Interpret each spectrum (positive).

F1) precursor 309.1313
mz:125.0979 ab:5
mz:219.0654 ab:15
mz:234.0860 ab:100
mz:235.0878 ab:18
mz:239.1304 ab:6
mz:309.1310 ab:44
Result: Likely formula C14H22O6 ([M+Na]+, ion C14H22NaO6+). Retention time: 184 s.
Structure candidates for C14H22O6 [M+Na]+, most likely first: COc1cc(CCCO)cc(OC)c1OC(CO)CO 0.48 | something else 0.52
Peak formulas, by exact mass: 125.0979: C8H13O+ | 239.1304: C13H19O4+ (CH3NaO2 lost) | 309.1310: C14H22NaO6+ (precursor)

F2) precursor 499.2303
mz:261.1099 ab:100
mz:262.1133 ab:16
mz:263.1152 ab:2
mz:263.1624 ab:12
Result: Ion formula C26H36NaO8+; adduct and structure open. Retention time: 276 s.

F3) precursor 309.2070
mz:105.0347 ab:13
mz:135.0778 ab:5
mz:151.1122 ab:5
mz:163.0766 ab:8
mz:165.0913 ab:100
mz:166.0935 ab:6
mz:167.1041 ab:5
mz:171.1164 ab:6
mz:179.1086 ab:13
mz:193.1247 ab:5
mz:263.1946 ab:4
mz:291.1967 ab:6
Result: The ion is best explained as C18H29O4+. Retention time: 389 s.
Peak formulas, by exact mass: 105.0347: C7H5O+ | 151.1122: C10H15O+ | 163.0766: C10H11O2+ | 165.0913: C10H13O2+ | 179.1086: C11H15O2+ | 193.1247: C12H17O2+ | 291.1967: C18H27O3+ (H2O lost)

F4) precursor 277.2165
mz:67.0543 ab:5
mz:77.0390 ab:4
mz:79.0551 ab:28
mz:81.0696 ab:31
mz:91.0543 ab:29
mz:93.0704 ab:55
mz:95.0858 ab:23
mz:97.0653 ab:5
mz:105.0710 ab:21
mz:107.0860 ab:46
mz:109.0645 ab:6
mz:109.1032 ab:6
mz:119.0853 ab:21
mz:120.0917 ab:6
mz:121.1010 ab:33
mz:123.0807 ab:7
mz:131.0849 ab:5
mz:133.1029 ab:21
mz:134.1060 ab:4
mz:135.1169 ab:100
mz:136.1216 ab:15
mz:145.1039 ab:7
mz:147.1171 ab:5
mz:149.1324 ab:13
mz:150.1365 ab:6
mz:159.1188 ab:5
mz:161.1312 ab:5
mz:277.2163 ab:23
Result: Ion formula C18H29O2+; adduct and structure open. Retention time: 299 s.
Peak formulas, by exact mass: 67.0543: C5H7+ | 77.0390: C6H5+ | 79.0551: C6H7+ | 81.0696: C6H9+ | 91.0543: C7H7+ | 93.0704: C7H9+ | 95.0858: C7H11+ | 97.0653: C6H9O+ | 105.0710: C8H9+ | 107.0860: C8H11+ | 109.0645: C7H9O+ | 109.1032: C8H13+ | 119.0853: C9H11+ | 121.1010: C9H13+ | 123.0807: C8H11O+ | 131.0849: C10H11+ | 133.1029: C10H13+ | 135.1169: C10H15+ | 147.1171: C11H15+ | 149.1324: C11H17+ | 159.1188: C12H15+ | 161.1312: C12H17+ | 277.2163: C18H29O2+ (precursor)

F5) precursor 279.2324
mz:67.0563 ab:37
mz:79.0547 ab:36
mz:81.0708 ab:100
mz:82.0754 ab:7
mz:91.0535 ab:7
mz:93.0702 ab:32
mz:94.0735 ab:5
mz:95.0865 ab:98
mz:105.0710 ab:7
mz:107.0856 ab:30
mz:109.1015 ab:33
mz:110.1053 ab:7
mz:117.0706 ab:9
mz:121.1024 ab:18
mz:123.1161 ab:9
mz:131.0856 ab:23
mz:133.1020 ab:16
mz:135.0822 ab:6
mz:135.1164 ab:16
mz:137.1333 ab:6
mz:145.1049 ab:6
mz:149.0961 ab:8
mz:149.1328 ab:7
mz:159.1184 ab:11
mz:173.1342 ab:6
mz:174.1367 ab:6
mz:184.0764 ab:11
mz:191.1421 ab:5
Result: Ion formula C18H31O2+; adduct and structure open. Class: Fatty Acyls. Retention time: 396 s.
Peak formulas, by exact mass: 67.0563: C5H7+ | 79.0547: C6H7+ | 81.0708: C6H9+ | 91.0535: C7H7+ | 93.0702: C7H9+ | 95.0865: C7H11+ | 105.0710: C8H9+ | 107.0856: C8H11+ | 109.1015: C8H13+ | 117.0706: C9H9+ | 121.1024: C9H13+ | 123.1161: C9H15+ | 131.0856: C10H11+ | 133.1020: C10H13+ | 135.0822: C9H11O+ | 135.1164: C10H15+ | 137.1333: C10H17+ | 149.0961: C10H13O+ | 149.1328: C11H17+ | 191.1421: C13H19O+ (C5H12O lost)

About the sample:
Species: Homo sapiens
MS platform: maXis
Material: vaginal swab
Clinical group: pregnant
Treatment: after probiotic supplement
Method: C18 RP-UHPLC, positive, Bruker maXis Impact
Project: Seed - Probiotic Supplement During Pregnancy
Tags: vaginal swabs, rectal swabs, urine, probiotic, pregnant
